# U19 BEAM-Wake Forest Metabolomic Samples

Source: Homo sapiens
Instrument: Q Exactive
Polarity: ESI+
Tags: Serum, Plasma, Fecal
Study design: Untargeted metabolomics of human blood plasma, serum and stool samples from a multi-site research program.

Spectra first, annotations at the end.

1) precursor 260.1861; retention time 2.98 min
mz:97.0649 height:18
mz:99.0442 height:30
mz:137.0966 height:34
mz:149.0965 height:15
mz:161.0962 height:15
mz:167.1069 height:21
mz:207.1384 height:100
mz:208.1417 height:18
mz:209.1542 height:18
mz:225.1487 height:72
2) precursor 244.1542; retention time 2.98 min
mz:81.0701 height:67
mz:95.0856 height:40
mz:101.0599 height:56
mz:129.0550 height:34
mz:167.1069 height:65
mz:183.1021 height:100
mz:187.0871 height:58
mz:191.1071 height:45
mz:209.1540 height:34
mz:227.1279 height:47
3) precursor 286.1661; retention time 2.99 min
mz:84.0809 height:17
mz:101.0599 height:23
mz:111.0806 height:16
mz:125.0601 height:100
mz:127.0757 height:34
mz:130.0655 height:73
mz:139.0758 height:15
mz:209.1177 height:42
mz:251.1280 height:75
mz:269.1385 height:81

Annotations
1 (260.1861): Ion C13H26NO4+, likely [M+NH4]+ of C13H22O4; structure open.
2 (244.1542): Fragments: 183.1021 C10H15O3+, 167.1069 C10H15O2+, 81.0701 C6H9+. Tentative composition C12H22NO4+.
3 (286.1661): Fragment formulas: 269.1385 C14H21O5+, 251.1280 C14H19O4+, 209.1177 C12H17O3+, 125.0601 C7H9O2+. Ion formula C14H24NO5+; adduct and structure open.
